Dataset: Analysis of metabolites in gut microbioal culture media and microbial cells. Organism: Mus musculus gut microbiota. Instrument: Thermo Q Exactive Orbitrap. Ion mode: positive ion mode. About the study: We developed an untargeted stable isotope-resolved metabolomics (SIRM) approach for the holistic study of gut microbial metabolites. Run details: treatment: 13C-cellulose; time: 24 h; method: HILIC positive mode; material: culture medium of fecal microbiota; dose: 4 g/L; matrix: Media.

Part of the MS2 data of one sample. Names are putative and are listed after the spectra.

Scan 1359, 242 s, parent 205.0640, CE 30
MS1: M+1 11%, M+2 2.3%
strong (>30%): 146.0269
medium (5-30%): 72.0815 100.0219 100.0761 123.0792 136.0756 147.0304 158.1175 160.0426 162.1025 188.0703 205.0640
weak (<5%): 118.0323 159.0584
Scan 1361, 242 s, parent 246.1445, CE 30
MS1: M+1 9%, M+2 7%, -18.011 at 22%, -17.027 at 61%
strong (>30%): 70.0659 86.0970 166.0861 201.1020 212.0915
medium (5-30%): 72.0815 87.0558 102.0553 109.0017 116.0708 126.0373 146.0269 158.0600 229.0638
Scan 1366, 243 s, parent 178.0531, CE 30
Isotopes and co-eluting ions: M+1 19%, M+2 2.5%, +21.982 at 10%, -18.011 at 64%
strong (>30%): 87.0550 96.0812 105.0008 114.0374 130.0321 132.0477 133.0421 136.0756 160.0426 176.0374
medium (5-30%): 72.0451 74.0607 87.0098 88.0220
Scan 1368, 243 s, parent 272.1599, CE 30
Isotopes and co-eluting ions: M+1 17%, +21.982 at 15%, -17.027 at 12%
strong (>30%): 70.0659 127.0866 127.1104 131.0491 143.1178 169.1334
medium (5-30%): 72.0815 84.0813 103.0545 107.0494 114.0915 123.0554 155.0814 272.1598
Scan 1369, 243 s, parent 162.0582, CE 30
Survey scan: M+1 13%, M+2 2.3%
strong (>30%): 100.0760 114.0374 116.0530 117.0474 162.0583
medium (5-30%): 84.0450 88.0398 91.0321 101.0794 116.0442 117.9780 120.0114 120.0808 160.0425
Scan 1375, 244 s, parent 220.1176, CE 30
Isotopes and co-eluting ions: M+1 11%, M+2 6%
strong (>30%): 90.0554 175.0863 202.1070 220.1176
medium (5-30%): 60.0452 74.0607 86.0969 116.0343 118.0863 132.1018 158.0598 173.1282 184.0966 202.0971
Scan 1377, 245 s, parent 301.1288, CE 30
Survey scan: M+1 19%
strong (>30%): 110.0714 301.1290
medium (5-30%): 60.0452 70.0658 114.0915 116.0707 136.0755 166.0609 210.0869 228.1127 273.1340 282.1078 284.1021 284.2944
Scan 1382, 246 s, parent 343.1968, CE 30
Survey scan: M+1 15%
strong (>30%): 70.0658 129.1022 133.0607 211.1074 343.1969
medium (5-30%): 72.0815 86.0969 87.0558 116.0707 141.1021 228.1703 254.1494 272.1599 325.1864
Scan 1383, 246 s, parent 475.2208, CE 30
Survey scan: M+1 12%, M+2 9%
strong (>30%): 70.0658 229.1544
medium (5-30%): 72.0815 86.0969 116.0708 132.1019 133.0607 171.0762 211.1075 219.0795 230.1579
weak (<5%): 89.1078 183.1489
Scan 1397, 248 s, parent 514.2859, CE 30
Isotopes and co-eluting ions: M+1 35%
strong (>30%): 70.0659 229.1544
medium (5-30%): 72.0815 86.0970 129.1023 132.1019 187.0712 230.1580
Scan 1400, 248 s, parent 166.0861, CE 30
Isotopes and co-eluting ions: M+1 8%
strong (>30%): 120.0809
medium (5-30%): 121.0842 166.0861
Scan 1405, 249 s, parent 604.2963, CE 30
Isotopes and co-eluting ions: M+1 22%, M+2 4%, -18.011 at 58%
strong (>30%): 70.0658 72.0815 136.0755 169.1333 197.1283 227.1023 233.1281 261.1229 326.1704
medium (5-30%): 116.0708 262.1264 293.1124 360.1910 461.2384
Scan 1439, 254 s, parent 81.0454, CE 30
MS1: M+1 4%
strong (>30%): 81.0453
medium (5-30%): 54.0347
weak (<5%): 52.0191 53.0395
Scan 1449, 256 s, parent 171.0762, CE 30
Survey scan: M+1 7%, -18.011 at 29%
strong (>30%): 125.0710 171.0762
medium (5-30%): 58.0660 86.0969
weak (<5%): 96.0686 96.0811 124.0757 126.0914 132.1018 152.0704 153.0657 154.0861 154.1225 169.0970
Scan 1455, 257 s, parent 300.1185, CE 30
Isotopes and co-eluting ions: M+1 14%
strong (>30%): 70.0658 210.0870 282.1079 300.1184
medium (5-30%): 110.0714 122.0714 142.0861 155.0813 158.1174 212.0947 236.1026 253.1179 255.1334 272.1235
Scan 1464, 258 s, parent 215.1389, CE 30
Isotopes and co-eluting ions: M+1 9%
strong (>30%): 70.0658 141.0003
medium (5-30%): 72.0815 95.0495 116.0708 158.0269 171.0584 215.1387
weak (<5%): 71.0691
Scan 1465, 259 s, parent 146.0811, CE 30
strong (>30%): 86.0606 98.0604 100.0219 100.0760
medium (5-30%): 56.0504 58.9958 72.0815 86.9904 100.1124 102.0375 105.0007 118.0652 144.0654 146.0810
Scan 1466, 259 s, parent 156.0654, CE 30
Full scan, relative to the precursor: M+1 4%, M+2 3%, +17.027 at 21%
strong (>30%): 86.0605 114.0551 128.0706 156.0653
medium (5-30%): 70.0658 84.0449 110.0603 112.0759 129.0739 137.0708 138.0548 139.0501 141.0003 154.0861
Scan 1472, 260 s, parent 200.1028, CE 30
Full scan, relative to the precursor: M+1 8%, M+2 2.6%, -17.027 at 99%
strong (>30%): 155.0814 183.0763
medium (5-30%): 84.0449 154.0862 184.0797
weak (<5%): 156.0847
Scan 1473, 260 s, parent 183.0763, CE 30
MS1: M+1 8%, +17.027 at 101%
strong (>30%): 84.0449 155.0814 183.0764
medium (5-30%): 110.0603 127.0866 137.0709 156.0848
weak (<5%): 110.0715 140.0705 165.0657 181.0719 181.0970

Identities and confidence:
1359 (205.0640): C7H13N2O3S+; most likely C7H12N2O3S as [M+H]+. No structure assigned.
Peaks: m/z 72.0815 C4H10N+; m/z 100.0219 C4H6NS+; m/z 100.0761 C5H10NO+; m/z 118.0323 C4H8NOS+ (loss of C3H5NO2); m/z 146.0269 C5H8NO2S+ (loss of C2H5NO); m/z 159.0584 C6H11N2OS+ (loss of CH2O2); m/z 160.0426 C6H10NO2S+ (loss of CH3NO); m/z 205.0640 C7H13N2O3S+ precursor
Chance of each structure for C7H12N2O3S [M+H]+: 2-(2-amino-2-oxoethyl)-1,3-thiazinane-4-carboxylic acid, NC(=O)CC1NC(C(=O)O)CCS1 0.10; something else 0.90
1361 (246.1445): C10H20N3O4+; most likely C10H19N3O4 as [M+H]+. No structure assigned.
Peaks: m/z 70.0659 C4H8N+; m/z 72.0815 C4H10N+; m/z 86.0970 C5H12N+; m/z 87.0558 C3H7N2O+; m/z 102.0553 C4H8NO2+; m/z 116.0708 C5H10NO2+; m/z 166.0861 C9H12NO2+ (loss of CH8N2O2)
1366 (178.0531): Composition C6H12NO3S+; not identified further.
Peaks: m/z 72.0451 C3H6NO+; m/z 74.0607 C3H8NO+; m/z 88.0220 C3H6NS+ (loss of C3H6O3); m/z 96.0812 C6H10N+ (loss of H2O3S); m/z 105.0008 C3H5O2S+ (loss of C3H7NO); m/z 114.0374 C5H8NS+ (loss of CH2O2 + H2O); m/z 130.0321 C5H8NOS+ (loss of CH4O2); m/z 132.0477 C5H10NOS+ (loss of CH2O2); m/z 160.0426 C6H10NO2S+ (loss of H2O)
Chance of each structure for C6H11NO3S [M+H]+: 5-methyl-1-oxido-1,4-thiazinan-1-ium-3-carboxylic acid, CC1C[S+]([O-])CC(C(=O)O)N1 0.20; something else 0.80
1368 (272.1599): Composition C12H22N3O4+; not identified further.
Peaks: m/z 70.0659 C4H8N+; m/z 72.0815 C4H10N+; m/z 84.0813 C5H10N+; m/z 103.0545 C8H7+; m/z 107.0494 C7H7O+; m/z 114.0915 C6H12NO+; m/z 123.0554 C6H7N2O+; m/z 127.0866 C6H11N2O+; m/z 131.0491 C9H7O+; m/z 143.1178 C7H15N2O+; m/z 155.0814 C7H11N2O2+; m/z 169.1334 C9H17N2O+; m/z 272.1598 C12H22N3O4+ precursor
1369 (162.0582): C6H12NO2S+; most likely C6H11NO2S as [M+H]+. No structure assigned.
Peaks: m/z 84.0450 C4H6NO+ (loss of C2H6OS); m/z 88.0398 C3H6NO2+ (loss of C3H6S); m/z 100.0760 C5H10NO+ (loss of CH2OS); m/z 114.0374 C5H8NS+ (loss of CH4O2); m/z 116.0530 C5H10NS+ (loss of CH2O2); m/z 120.0114 C3H6NO2S+ (loss of C3H6); m/z 162.0583 C6H12NO2S+ precursor
1375 (220.1176): pantothenic acid, CC(C)(CO)C(O)C(=O)NCCC(=O)O; C9H17NO5, [M+H]+. No standard was run.
Peaks: m/z 60.0452 C2H6NO+; m/z 74.0607 C3H8NO+; m/z 86.0969 C5H12N+; m/z 90.0554 C3H8NO2+; m/z 116.0343 C4H6NO3+ from *C(=O)NCCC(=O)O; m/z 118.0863 C5H12NO2+; m/z 132.1018 C6H14NO2+ (loss of C3H4O3); m/z 184.0966 C9H14NO3+ (loss of 2 H2O); m/z 202.1070 C9H16NO4+ (loss of H2O); m/z 220.1176 C9H18NO5+ precursor
Chance of each structure for C9H17NO5 [M+H]+: pantothenic acid, CC(C)(CO)C(O)C(=O)NCCC(=O)O 0.92; something else 0.08
1377 (301.1288): Composition C15H17N4O3+; not identified further.
Peaks: m/z 60.0452 C2H6NO+; m/z 70.0658 C4H8N+; m/z 110.0714 C5H8N3+; m/z 114.0915 C6H12NO+; m/z 116.0707 C5H10NO2+; m/z 136.0755 C8H10NO+; m/z 166.0609 C7H8N3O2+; m/z 210.0869 C9H12N3O3+ (loss of C6H5N); m/z 228.1127 C13H14N3O+ (loss of C2H3NO2); m/z 273.1340 C14H17N4O2+ (loss of CO); m/z 284.1021 C15H14N3O3+ (loss of NH3); m/z 301.1290 C15H17N4O3+ precursor
Chance of each structure: YH dipeptide, NC(Cc1ccc(O)cc1)C(=O)NC(Cc1cnc[nH]1)C(=O)O as [M+H-H2O]+ 0.24; histidyltyrosine, NC(Cc1cnc[nH]1)C(=O)NC(Cc1ccc(O)cc1)C(=O)O as [M+H-H2O]+ 0.05; O=C1NC(Cc2cnc[nH]2)C(=O)NC1Cc1ccc(O)cc1 as [M+H]+ (in silico) 0.03; something else 0.68
1382 (343.1968): C15H27N4O5+; most likely C15H26N4O5 as [M+H]+. No structure assigned.
Peaks: m/z 70.0658 C4H8N+; m/z 72.0815 C4H10N+; m/z 86.0969 C5H12N+; m/z 87.0558 C3H7N2O+; m/z 116.0707 C5H10NO2+; m/z 129.1022 C6H13N2O+; m/z 133.0607 C4H9N2O3+; m/z 141.1021 C7H13N2O+; m/z 211.1074 C10H15N2O3+; m/z 228.1703 C11H22N3O2+; m/z 254.1494 C12H20N3O3+ (loss of C3H7NO2); m/z 272.1599 C12H22N3O4+ (loss of C3H5NO); m/z 325.1864 C15H25N4O4+ (loss of H2O); m/z 343.1969 C15H27N4O5+ precursor
1383 (475.2208): Composition C20H35N4O7S+; not identified further.
Peaks: m/z 70.0658 C4H8N+; m/z 72.0815 C4H10N+; m/z 86.0969 C5H12N+; m/z 89.1078 C4H13N2+; m/z 116.0708 C5H10NO2+; m/z 132.1019 C6H14NO2+; m/z 133.0607 C4H9N2O3+; m/z 171.0762 C7H11N2O3+; m/z 183.1489 C10H19N2O+; m/z 211.1075 C10H15N2O3+; m/z 229.1544 C11H21N2O3+
1397 (514.2859): Composition C23H40N5O8+; not identified further.
Peaks: m/z 70.0659 C4H8N+; m/z 72.0815 C4H10N+; m/z 86.0970 C5H12N+; m/z 129.1023 C6H13N2O+; m/z 132.1019 C6H14NO2+; m/z 187.0712 C7H11N2O4+; m/z 229.1544 C11H21N2O3+
1400 (166.0861): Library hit: Phenylalanine; C9H11NO2; [M+H]+; NC(Cc1ccccc1)C(=O)O.
Peaks: m/z 120.0809 C8H10N+ (loss of CH2O2); m/z 166.0861 C9H12NO2+ precursor
1405 (604.2963): C29H42N5O9+; most likely C29H41N5O9 as [M+H]+. No structure assigned.
Peaks: m/z 70.0658 C4H8N+; m/z 72.0815 C4H10N+; m/z 116.0708 C5H10NO2+; m/z 136.0755 C8H10NO+; m/z 169.1333 C9H17N2O+; m/z 197.1283 C10H17N2O2+; m/z 227.1023 C10H15N2O4+; m/z 233.1281 C13H17N2O2+; m/z 261.1229 C14H17N2O3+; m/z 326.1704 C15H24N3O5+; m/z 360.1910 C19H26N3O4+; m/z 461.2384 C23H33N4O6+
Chance of each structure for C29H41N5O9 [M+H]+: beta-casochemotide-1, CC(C)C(NC(=O)C1CCCN1C(=O)C(N)Cc1ccc(O)cc1)C(=O)NC(CCC(=O)O)C(=O)N1CCCC1C(=O)O 0.56; something else 0.44
1439 (81.0454): C4H5N2+; most likely C4H4N2 as [M+H]+. No structure assigned.
Peaks: m/z 52.0191 C3H2N+ (loss of CH3N); m/z 54.0347 C3H4N+ (loss of HCN); m/z 81.0453 C4H5N2+ precursor
Chance of each structure: Pyrimidine, c1cncnc1 as [M+H]+ 0.18; 1H-imidazol-5-ylmethanol, OCc1cnc[nH]1 as [M+H-H2O]+ 0.07; Pyrazine, c1cnccn1 as [M+H]+ 0.03; something else 0.72
1449 (171.0762): C7H11N2O3+; most likely C7H10N2O3 as [M+H]+. No structure assigned.
Peaks: m/z 58.0660 C3H8N+; m/z 96.0811 C6H10N+ (loss of CHNO3); m/z 125.0710 C6H9N2O+ (loss of CH2O2); m/z 153.0657 C7H9N2O2+ (loss of H2O); m/z 171.0762 C7H11N2O3+ precursor
Chance of each structure for C7H10N2O3 [M+H]+: 1-methyl-5-imidazolelactic acid, Cn1cncc1CC(O)C(=O)O 0.29; something else 0.71
1455 (300.1185): Formula C12H17N3O6 ([M+H]+), rings plus double bonds: 6. No structure assigned.
Peaks: m/z 70.0658 C4H8N+; m/z 110.0714 C5H8N3+; m/z 122.0714 C6H8N3+; m/z 142.0861 C7H12NO2+; m/z 155.0813 C7H11N2O2+; m/z 158.1174 C8H16NO2+; m/z 210.0870 C9H12N3O3+ (loss of C3H6O3); m/z 236.1026 C11H14N3O3+ (loss of CH2O2 + H2O); m/z 272.1235 C11H18N3O5+ (loss of CO); m/z 282.1079 C12H16N3O5+ (loss of H2O); m/z 300.1184 C12H18N3O6+ precursor
1464 (215.1389): C10H19N2O3+; most likely C10H18N2O3 as [M+H]+. No structure assigned.
Peaks: m/z 70.0658 C4H8N+; m/z 72.0815 C4H10N+; m/z 95.0495 C6H7O+; m/z 116.0708 C5H10NO2+ (loss of C5H9NO); m/z 215.1387 C10H19N2O3+ precursor
1465 (146.0811): Composition C6H12NO3+; not identified further.
Peaks: m/z 56.0504 C3H6N+ (loss of C3H6O3); m/z 72.0815 C4H10N+ (loss of C2H2O3); m/z 86.0606 C4H8NO+ (loss of C2H4O2); m/z 98.0604 C5H8NO+ (loss of CH4O2); m/z 100.0760 C5H10NO+ (loss of CH2O2); m/z 146.0810 C6H12NO3+ precursor
1466 (156.0654): Composition C7H10NO3+; not identified further.
Peaks: m/z 70.0658 C4H8N+ (loss of C3H2O3); m/z 84.0449 C4H6NO+ (loss of C3H4O2); m/z 86.0605 C4H8NO+ (loss of C3H2O2); m/z 110.0603 C6H8NO+ (loss of CH2O2); m/z 112.0759 C6H10NO+ (loss of CO2); m/z 114.0551 C5H8NO2+ (loss of C2H2O); m/z 128.0706 C6H10NO2+ (loss of CO); m/z 138.0548 C7H8NO2+ (loss of H2O); m/z 156.0653 C7H10NO3+ precursor
1472 (200.1028): Composition C8H14N3O3+; not identified further.
Peaks: m/z 84.0449 C4H6NO+; m/z 155.0814 C7H11N2O2+ (loss of CH3NO); m/z 183.0763 C8H11N2O3+ (loss of NH3)
Chance of each structure for C8H13N3O3 [M+H]+: 3-[(2S,5S)-5-methyl-3,6-dioxopiperazin-2-yl]propanamide, CC1NC(=O)C(CCC(N)=O)NC1=O 0.27; something else 0.73
1473 (183.0763): Composition C8H11N2O3+; not identified further.
Peaks: m/z 84.0449 C4H6NO+ (loss of C4H5NO2); m/z 110.0603 C6H8NO+ (loss of C2H3NO2); m/z 127.0866 C6H11N2O+ (loss of C2O2); m/z 137.0709 C7H9N2O+ (loss of CH2O2); m/z 140.0705 C7H10NO2+ (loss of HNCO); m/z 155.0814 C7H11N2O2+ (loss of CO); m/z 165.0657 C8H9N2O2+ (loss of H2O); m/z 183.0764 C8H11N2O3+ precursor
